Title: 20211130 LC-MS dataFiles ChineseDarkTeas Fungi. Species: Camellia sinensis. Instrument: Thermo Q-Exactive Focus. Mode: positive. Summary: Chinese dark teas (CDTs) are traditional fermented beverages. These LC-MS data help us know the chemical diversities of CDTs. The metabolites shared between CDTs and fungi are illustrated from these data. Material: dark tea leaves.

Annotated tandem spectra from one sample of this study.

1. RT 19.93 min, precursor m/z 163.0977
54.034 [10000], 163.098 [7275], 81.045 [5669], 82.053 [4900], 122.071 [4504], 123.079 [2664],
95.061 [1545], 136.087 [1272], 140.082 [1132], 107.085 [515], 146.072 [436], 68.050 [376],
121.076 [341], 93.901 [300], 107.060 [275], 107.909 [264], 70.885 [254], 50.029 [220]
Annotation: Ion formula C8H11N4+; adduct and structure open. Confidence 1.00.
Annotated peaks: 163.098 C8H11N4+ (precursor); 146.072 C8H8N3+ loss of NH3; 136.087 C7H10N3+ loss of HCN; 123.079 C6H9N3+•; 122.071 C6H8N3+ loss of C2H3N; 95.061 C5H7N2+ loss of C3H4N2; 81.045 C4H5N2+ loss of C4H6N2; 54.034 C3H4N+ loss of C5H7N3

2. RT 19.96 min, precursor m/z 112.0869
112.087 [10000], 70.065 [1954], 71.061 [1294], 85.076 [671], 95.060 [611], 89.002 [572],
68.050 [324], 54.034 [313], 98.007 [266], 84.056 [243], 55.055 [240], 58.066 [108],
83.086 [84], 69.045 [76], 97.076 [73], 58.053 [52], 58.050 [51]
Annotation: Ion formula C5H10N3+; adduct and structure open. Confidence 1.00.
Annotated peaks: 112.087 C5H10N3+ (precursor); 95.060 C5H7N2+ loss of NH3; 85.076 C4H9N2+ loss of HCN; 84.056 C3H6N3+ loss of C2H4; 71.061 C3H7N2+ loss of C2H3N; 70.065 C4H8N+ loss of CH2N2; 68.050 C4H6N+ loss of CH4N2; 58.066 C3H8N+ loss of C2H2N2; 55.055 C4H7+ loss of CH3N3; 54.034 C3H4N+ loss of C2H6N2

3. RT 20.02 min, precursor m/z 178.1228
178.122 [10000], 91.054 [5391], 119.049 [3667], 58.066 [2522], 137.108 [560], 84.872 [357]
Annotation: C11H16NO+; most likely C11H15NO as [M+H]+. No structure assigned. Confidence 0.94.
Annotated peaks: 178.122 C11H16NO+ (precursor); 119.049 C8H7O+ loss of C3H9N; 91.054 C7H7+ loss of C4H9NO; 58.066 C3H8N+ loss of C8H8O

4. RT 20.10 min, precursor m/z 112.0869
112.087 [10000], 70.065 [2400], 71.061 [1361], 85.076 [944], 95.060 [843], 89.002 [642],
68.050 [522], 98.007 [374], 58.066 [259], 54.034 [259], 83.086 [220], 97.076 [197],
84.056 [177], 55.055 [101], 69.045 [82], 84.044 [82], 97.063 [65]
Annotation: Ion formula C5H10N3+; adduct and structure open. Confidence 1.00.
Annotated peaks: 112.087 C5H10N3+ (precursor); 95.060 C5H7N2+ loss of NH3; 85.076 C4H9N2+ loss of HCN; 84.056 C3H6N3+ loss of C2H4; 71.061 C3H7N2+ loss of C2H3N; 70.065 C4H8N+ loss of CH2N2; 68.050 C4H6N+ loss of CH4N2; 58.066 C3H8N+ loss of C2H2N2; 55.055 C4H7+ loss of CH3N3; 54.034 C3H4N+ loss of C2H6N2

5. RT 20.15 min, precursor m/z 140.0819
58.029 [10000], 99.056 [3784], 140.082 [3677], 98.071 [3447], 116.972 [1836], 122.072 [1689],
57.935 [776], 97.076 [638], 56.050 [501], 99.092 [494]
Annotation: Ion formula C6H10N3O+; adduct and structure open. Confidence 1.00.
Annotated peaks: 140.082 C6H10N3O+ (precursor); 122.072 C6H8N3+ loss of H2O; 99.056 C4H7N2O+ loss of C2H3N; 98.071 C4H8N3+ loss of C2H2O; 97.076 C5H9N2+ loss of HNCO; 58.029 C2H4NO+ loss of C4H6N2; 56.050 C3H6N+ loss of C3H4N2O

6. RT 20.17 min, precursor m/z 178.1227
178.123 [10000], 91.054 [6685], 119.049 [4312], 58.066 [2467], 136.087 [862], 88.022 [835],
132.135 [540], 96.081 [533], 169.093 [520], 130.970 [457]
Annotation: Ion formula C11H16NO+; adduct and structure open. Confidence 1.00.
Annotated peaks: 178.123 C11H16NO+ (precursor); 119.049 C8H7O+ loss of C3H9N; 96.081 C6H10N+ loss of C5H6O; 91.054 C7H7+ loss of C4H9NO; 58.066 C3H8N+ loss of C8H8O
Chance of each structure for C11H16NO [M]+: trimethyl(phenacyl)azanium, C[N+](C)(C)CC(=O)c1ccccc1 45%; (4-formylphenyl)methyl-trimethylazanium, C[N+](C)(C)Cc1ccc(C=O)cc1 7%; trimethyl-(2-oxo-1-phenylethyl)azanium, C[N+](C)(C)C(C=O)c1ccccc1 4%; none of these 44%

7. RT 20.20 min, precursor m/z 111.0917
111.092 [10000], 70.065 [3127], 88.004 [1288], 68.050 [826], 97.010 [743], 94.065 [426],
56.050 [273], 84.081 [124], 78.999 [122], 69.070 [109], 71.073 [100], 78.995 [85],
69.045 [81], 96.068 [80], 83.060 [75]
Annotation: Ion formula C6H11N2+; adduct and structure open. Confidence 1.00.
Annotated peaks: 111.092 C6H11N2+ (precursor); 94.065 C6H8N+ loss of NH3; 70.065 C4H8N+ loss of C2H3N; 68.050 C4H6N+ loss of C2H5N; 56.050 C3H6N+ loss of C3H5N

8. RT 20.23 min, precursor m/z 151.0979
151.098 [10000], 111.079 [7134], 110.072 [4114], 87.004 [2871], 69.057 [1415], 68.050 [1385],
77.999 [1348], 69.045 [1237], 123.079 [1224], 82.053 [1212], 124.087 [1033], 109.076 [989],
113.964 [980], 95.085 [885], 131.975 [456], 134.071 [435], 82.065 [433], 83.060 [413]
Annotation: Ion formula C7H11N4+; adduct and structure open. Confidence 0.99.
Annotated peaks: 151.098 C7H11N4+ (precursor); 134.071 C7H8N3+ loss of NH3; 124.087 C6H10N3+ loss of HCN; 123.079 C6H9N3+•; 110.072 C5H8N3+ loss of C2H3N; 109.076 C6H9N2+ loss of CH2N2; 83.060 C4H7N2+ loss of C3H4N2; 82.065 C5H8N+ loss of C2H3N3; 69.045 C3H5N2+ loss of C4H6N2; 68.050 C4H6N+ loss of C3H5N3

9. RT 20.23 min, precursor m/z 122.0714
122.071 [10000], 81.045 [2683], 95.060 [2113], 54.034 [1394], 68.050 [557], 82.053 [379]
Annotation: Ion formula C6H8N3+; adduct and structure open. Confidence 1.00.
Annotated peaks: 122.071 C6H8N3+ (precursor); 95.060 C5H7N2+ loss of HCN; 81.045 C4H5N2+ loss of C2H3N; 68.050 C4H6N+ loss of C2H2N2; 54.034 C3H4N+ loss of C3H4N2

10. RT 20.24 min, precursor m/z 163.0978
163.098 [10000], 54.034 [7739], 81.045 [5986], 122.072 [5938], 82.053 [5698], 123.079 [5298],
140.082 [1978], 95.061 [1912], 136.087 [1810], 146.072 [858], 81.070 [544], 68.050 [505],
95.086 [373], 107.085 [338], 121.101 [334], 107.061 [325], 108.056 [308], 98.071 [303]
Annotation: Ion formula C8H11N4+; adduct and structure open. Confidence 1.00.
Annotated peaks: 163.098 C8H11N4+ (precursor); 146.072 C8H8N3+ loss of NH3; 136.087 C7H10N3+ loss of HCN; 123.079 C6H9N3+•; 122.072 C6H8N3+ loss of C2H3N; 107.061 C6H7N2+ loss of C2H4N2; 95.061 C5H7N2+ loss of C3H4N2; 81.070 C6H9+ loss of C2H2N4; 81.045 C4H5N2+ loss of C4H6N2; 68.050 C4H6N+ loss of C4H5N3; 54.034 C3H4N+ loss of C5H7N3

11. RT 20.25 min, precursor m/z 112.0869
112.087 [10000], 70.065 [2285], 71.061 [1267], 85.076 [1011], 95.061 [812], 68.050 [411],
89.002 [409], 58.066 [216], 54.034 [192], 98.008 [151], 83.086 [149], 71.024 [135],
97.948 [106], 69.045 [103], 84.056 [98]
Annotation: Ion formula C5H10N3+; adduct and structure open. Confidence 1.00.
Annotated peaks: 112.087 C5H10N3+ (precursor); 95.061 C5H7N2+ loss of NH3; 85.076 C4H9N2+ loss of HCN; 84.056 C3H6N3+ loss of C2H4; 71.061 C3H7N2+ loss of C2H3N; 70.065 C4H8N+ loss of CH2N2; 69.045 C3H5N2+ loss of C2H5N; 68.050 C4H6N+ loss of CH4N2; 58.066 C3H8N+ loss of C2H2N2; 54.034 C3H4N+ loss of C2H6N2

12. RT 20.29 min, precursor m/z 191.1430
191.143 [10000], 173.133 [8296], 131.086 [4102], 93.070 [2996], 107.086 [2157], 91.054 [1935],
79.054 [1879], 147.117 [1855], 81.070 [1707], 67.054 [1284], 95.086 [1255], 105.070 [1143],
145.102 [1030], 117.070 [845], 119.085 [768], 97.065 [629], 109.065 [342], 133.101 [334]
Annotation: Ion formula C13H19O+; adduct and structure open. Confidence 1.00.
Annotated peaks: 191.143 C13H19O+ (precursor); 173.133 C13H17+ loss of H2O; 147.117 C11H15+ loss of C2H4O; 145.102 C11H13+ loss of C2H6O; 133.101 C10H13+ loss of C3H6O; 131.086 C10H11+ loss of C3H8O; 119.085 C9H11+ loss of C4H8O; 117.070 C9H9+ loss of C4H10O; 109.065 C7H9O+ loss of C6H10; 107.086 C8H11+ loss of C5H8O; 105.070 C8H9+ loss of C5H10O; 97.065 C6H9O+ loss of C7H10; 95.086 C7H11+ loss of C6H8O; 93.070 C7H9+ loss of C6H10O; 91.054 C7H7+ loss of C6H12O; 81.070 C6H9+ loss of C7H10O; 79.054 C6H7+ loss of C7H12O; 67.054 C5H7+ loss of C8H12O

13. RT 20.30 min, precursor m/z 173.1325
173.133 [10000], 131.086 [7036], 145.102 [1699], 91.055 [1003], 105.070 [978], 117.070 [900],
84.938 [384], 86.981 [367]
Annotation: Ion formula C13H17+; adduct and structure open. Confidence 0.99.
Annotated peaks: 173.133 C13H17+ (precursor); 145.102 C11H13+ loss of C2H4; 131.086 C10H11+ loss of C3H6; 117.070 C9H9+ loss of C4H8; 105.070 C8H9+ loss of C5H8; 91.055 C7H7+ loss of C6H10

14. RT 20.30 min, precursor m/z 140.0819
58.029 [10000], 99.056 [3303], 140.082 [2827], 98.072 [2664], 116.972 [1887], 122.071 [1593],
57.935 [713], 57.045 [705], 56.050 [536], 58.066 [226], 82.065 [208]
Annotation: Ion formula C6H10N3O+; adduct and structure open. Confidence 1.00.
Annotated peaks: 140.082 C6H10N3O+ (precursor); 122.071 C6H8N3+ loss of H2O; 99.056 C4H7N2O+ loss of C2H3N; 98.072 C4H8N3+ loss of C2H2O; 58.029 C2H4NO+ loss of C4H6N2; 57.045 C2H5N2+ loss of C4H5NO; 56.050 C3H6N+ loss of C3H4N2O

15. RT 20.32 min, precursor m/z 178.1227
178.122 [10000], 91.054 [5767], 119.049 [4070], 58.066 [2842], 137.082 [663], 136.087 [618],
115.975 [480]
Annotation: Ion formula C11H16NO+; adduct and structure open. Confidence 1.00.
Annotated peaks: 178.122 C11H16NO+ (precursor); 119.049 C8H7O+ loss of C3H9N; 91.054 C7H7+ loss of C4H9NO; 58.066 C3H8N+ loss of C8H8O
Chance of each structure for C11H16NO [M]+: trimethyl(phenacyl)azanium, C[N+](C)(C)CC(=O)c1ccccc1 45%; (4-formylphenyl)methyl-trimethylazanium, C[N+](C)(C)Cc1ccc(C=O)cc1 7%; trimethyl-(2-oxo-1-phenylethyl)azanium, C[N+](C)(C)C(C=O)c1ccccc1 4%; none of these 44%

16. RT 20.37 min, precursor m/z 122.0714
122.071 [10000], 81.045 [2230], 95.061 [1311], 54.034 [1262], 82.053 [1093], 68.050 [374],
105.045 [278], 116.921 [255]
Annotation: Ion formula C6H8N3+; adduct and structure open. Confidence 1.00.
Annotated peaks: 122.071 C6H8N3+ (precursor); 105.045 C6H5N2+ loss of NH3; 95.061 C5H7N2+ loss of HCN; 81.045 C4H5N2+ loss of C2H3N; 68.050 C4H6N+ loss of C2H2N2; 54.034 C3H4N+ loss of C3H4N2

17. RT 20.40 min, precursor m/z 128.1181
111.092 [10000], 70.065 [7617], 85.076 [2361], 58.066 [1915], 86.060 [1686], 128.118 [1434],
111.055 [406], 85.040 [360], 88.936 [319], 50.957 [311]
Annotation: Ion formula C6H14N3+; adduct and structure open. Confidence 1.00.
Annotated peaks: 128.118 C6H14N3+ (precursor); 111.092 C6H11N2+ loss of NH3; 85.076 C4H9N2+ loss of C2H5N; 70.065 C4H8N+ loss of C2H6N2; 58.066 C3H8N+ loss of C3H6N2
Chance of each structure for C6H13N3 [M+H]+: 3-(3-aminopropylamino)propanenitrile, N#CCCNCCCN 10%; (2-methyl-1,4,5,6-tetrahydropyrimidin-6-yl)methanamine, CC1=NCCC(CN)N1 6%; none of these 84%

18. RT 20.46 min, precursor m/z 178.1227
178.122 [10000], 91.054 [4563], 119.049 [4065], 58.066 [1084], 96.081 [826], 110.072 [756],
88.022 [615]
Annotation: Ion formula C11H16NO+; adduct and structure open. Confidence 1.00.
Annotated peaks: 178.122 C11H16NO+ (precursor); 119.049 C8H7O+ loss of C3H9N; 96.081 C6H10N+ loss of C5H6O; 91.054 C7H7+ loss of C4H9NO; 58.066 C3H8N+ loss of C8H8O
Chance of each structure for C11H16NO [M]+: trimethyl(phenacyl)azanium, C[N+](C)(C)CC(=O)c1ccccc1 45%; (4-formylphenyl)methyl-trimethylazanium, C[N+](C)(C)Cc1ccc(C=O)cc1 7%; trimethyl-(2-oxo-1-phenylethyl)azanium, C[N+](C)(C)C(C=O)c1ccccc1 4%; none of these 44%

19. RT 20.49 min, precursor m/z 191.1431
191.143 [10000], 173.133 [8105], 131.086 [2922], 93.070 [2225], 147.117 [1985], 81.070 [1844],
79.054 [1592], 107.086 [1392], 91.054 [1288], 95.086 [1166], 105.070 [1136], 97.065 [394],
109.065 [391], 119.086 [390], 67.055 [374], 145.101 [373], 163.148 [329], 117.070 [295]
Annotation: Ion formula C13H19O+; adduct and structure open. Confidence 1.00.
Annotated peaks: 191.143 C13H19O+ (precursor); 173.133 C13H17+ loss of H2O; 163.148 C12H19+ loss of CO; 147.117 C11H15+ loss of C2H4O; 145.101 C11H13+ loss of C2H6O; 131.086 C10H11+ loss of C3H8O; 119.086 C9H11+ loss of C4H8O; 109.065 C7H9O+ loss of C6H10; 107.086 C8H11+ loss of C5H8O; 105.070 C8H9+ loss of C5H10O; 97.065 C6H9O+ loss of C7H10; 95.086 C7H11+ loss of C6H8O; 93.070 C7H9+ loss of C6H10O; 91.054 C7H7+ loss of C6H12O; 81.070 C6H9+ loss of C7H10O; 79.054 C6H7+ loss of C7H12O; 67.055 C5H7+ loss of C8H12O

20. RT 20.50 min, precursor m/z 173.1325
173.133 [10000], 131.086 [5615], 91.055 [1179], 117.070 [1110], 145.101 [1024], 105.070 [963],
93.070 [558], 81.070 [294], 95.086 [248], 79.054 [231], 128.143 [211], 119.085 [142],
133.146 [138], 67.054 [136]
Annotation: Ion formula C13H17+; adduct and structure open. Confidence 0.99.
Annotated peaks: 173.133 C13H17+ (precursor); 145.101 C11H13+ loss of C2H4; 131.086 C10H11+ loss of C3H6; 117.070 C9H9+ loss of C4H8; 105.070 C8H9+ loss of C5H8; 95.086 C7H11+ loss of C6H6; 93.070 C7H9+ loss of C6H8; 91.055 C7H7+ loss of C6H10; 81.070 C6H9+ loss of C7H8; 79.054 C6H7+ loss of C7H10

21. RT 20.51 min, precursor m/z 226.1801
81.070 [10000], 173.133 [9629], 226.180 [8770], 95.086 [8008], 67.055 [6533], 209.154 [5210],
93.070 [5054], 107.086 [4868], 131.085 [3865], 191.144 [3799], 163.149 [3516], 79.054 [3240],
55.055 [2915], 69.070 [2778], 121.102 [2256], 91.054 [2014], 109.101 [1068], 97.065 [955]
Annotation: Ion formula C13H24NO2+; adduct and structure open. Confidence 1.00.
Annotated peaks: 226.180 C13H24NO2+ (precursor); 209.154 C13H21O2+ loss of NH3; 191.144 C13H19O+ loss of H2O + NH3; 173.133 C13H17+ loss of 2 H2O + NH3; 163.149 C12H19+ loss of CH5NO2; 131.085 C10H11+ loss of C3H13NO2; 121.102 C9H13+ loss of C4H11NO2; 109.101 C8H13+ loss of C5H11NO2; 107.086 C8H11+ loss of C5H13NO2; 97.065 C6H9O+ loss of C7H15NO; 95.086 C7H11+ loss of C6H13NO2; 93.070 C7H9+ loss of C6H15NO2; 91.054 C7H7+ loss of C6H17NO2; 81.070 C6H9+ loss of C7H15NO2; 79.054 C6H7+ loss of C7H17NO2; 69.070 C5H9+ loss of C8H15NO2; 67.055 C5H7+ loss of C8H17NO2; 55.055 C4H7+ loss of C9H17NO2

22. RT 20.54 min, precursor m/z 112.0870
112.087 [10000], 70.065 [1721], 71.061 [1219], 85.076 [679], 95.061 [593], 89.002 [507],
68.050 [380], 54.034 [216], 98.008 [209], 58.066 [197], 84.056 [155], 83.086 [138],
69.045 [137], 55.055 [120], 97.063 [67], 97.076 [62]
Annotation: Ion formula C5H10N3+; adduct and structure open. Confidence 1.00.
Annotated peaks: 112.087 C5H10N3+ (precursor); 95.061 C5H7N2+ loss of NH3; 85.076 C4H9N2+ loss of HCN; 84.056 C3H6N3+ loss of C2H4; 71.061 C3H7N2+ loss of C2H3N; 70.065 C4H8N+ loss of CH2N2; 69.045 C3H5N2+ loss of C2H5N; 68.050 C4H6N+ loss of CH4N2; 58.066 C3H8N+ loss of C2H2N2; 55.055 C4H7+ loss of CH3N3; 54.034 C3H4N+ loss of C2H6N2

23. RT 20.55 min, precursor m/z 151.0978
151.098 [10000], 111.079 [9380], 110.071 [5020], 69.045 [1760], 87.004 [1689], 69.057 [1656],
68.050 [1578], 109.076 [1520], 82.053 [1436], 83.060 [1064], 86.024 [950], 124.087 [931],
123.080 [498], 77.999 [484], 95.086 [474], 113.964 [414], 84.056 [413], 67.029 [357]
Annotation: Ion formula C7H11N4+; adduct and structure open. Confidence 0.99.
Annotated peaks: 151.098 C7H11N4+ (precursor); 124.087 C6H10N3+ loss of HCN; 110.071 C5H8N3+ loss of C2H3N; 109.076 C6H9N2+ loss of CH2N2; 83.060 C4H7N2+ loss of C3H4N2; 69.045 C3H5N2+ loss of C4H6N2; 68.050 C4H6N+ loss of C3H5N3

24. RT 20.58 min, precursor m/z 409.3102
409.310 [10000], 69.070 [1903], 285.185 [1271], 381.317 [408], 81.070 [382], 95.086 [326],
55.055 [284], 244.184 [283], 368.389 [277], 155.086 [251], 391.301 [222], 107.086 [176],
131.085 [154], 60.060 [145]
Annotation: Ion formula C28H41O2+; adduct and structure open. Confidence 0.99.
Annotated peaks: 409.310 C28H41O2+ (precursor); 391.301 C28H39O+ loss of H2O; 381.317 C27H41O+ loss of CO; 285.185 C19H25O2+ loss of C9H16; 155.086 C12H11+; 131.085 C10H11+; 107.086 C8H11+; 95.086 C7H11+; 81.070 C6H9+; 69.070 C5H9+; 55.055 C4H7+

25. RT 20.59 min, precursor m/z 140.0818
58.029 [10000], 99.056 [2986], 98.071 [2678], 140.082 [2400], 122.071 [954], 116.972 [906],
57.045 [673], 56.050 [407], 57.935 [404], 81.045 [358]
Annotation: Ion formula C6H10N3O+; adduct and structure open. Confidence 1.00.
Annotated peaks: 140.082 C6H10N3O+ (precursor); 122.071 C6H8N3+ loss of H2O; 99.056 C4H7N2O+ loss of C2H3N; 98.071 C4H8N3+ loss of C2H2O; 58.029 C2H4NO+ loss of C4H6N2; 57.045 C2H5N2+ loss of C4H5NO; 56.050 C3H6N+ loss of C3H4N2O

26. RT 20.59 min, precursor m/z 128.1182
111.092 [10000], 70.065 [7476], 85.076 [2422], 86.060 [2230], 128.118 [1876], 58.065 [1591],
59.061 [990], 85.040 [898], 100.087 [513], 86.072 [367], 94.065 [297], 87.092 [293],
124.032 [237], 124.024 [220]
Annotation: C6H14N3+; most likely C6H13N3 as [M+H]+. No structure assigned. Confidence 0.90.
Annotated peaks: 128.118 C6H14N3+ (precursor); 111.092 C6H11N2+ loss of NH3; 100.087 C4H10N3+ loss of C2H4; 85.076 C4H9N2+ loss of C2H5N; 70.065 C4H8N+ loss of C2H6N2; 59.061 C2H7N2+ loss of C4H7N; 58.065 C3H8N+ loss of C3H6N2
Chance of each structure for C6H13N3 [M+H]+: 2-(2-methyl-4,5-dihydroimidazol-1-yl)ethanamine, CC1=NCCN1CCN 23%; (2-methyl-1,4,5,6-tetrahydropyrimidin-6-yl)methanamine, CC1=NCCC(CN)N1 6%; 2,6-dimethyl-1,4,5,6-tetrahydropyrimidin-4-amine, CC1=NC(N)CC(C)N1 4%; none of these 67%

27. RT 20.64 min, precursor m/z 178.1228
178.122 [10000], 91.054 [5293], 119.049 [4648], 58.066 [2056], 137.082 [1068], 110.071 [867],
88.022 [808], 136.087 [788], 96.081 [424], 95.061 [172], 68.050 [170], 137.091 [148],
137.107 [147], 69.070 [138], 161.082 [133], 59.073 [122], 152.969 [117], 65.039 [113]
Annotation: Ion formula C11H16NO+; adduct and structure open. Confidence 1.00.
Annotated peaks: 178.122 C11H16NO+ (precursor); 119.049 C8H7O+ loss of C3H9N; 96.081 C6H10N+ loss of C5H6O; 91.054 C7H7+ loss of C4H9NO; 58.066 C3H8N+ loss of C8H8O
Chance of each structure for C11H16NO [M]+: trimethyl(phenacyl)azanium, C[N+](C)(C)CC(=O)c1ccccc1 45%; (4-formylphenyl)methyl-trimethylazanium, C[N+](C)(C)Cc1ccc(C=O)cc1 7%; trimethyl-(2-oxo-1-phenylethyl)azanium, C[N+](C)(C)C(C=O)c1ccccc1 4%; none of these 44%

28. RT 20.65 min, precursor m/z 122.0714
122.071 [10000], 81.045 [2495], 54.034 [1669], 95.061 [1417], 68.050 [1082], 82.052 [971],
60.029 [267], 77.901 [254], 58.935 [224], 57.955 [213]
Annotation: Ion formula C6H8N3+; adduct and structure open. Confidence 1.00.
Annotated peaks: 122.071 C6H8N3+ (precursor); 95.061 C5H7N2+ loss of HCN; 81.045 C4H5N2+ loss of C2H3N; 68.050 C4H6N+ loss of C2H2N2; 54.034 C3H4N+ loss of C3H4N2

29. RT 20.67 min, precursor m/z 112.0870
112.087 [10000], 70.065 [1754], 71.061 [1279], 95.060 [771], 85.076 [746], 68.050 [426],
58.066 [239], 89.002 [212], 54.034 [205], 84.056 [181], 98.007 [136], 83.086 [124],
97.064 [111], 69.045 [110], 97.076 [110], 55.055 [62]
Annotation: Ion formula C5H10N3+; adduct and structure open. Confidence 1.00.
Annotated peaks: 112.087 C5H10N3+ (precursor); 95.060 C5H7N2+ loss of NH3; 85.076 C4H9N2+ loss of HCN; 84.056 C3H6N3+ loss of C2H4; 71.061 C3H7N2+ loss of C2H3N; 70.065 C4H8N+ loss of CH2N2; 69.045 C3H5N2+ loss of C2H5N; 68.050 C4H6N+ loss of CH4N2; 58.066 C3H8N+ loss of C2H2N2; 54.034 C3H4N+ loss of C2H6N2
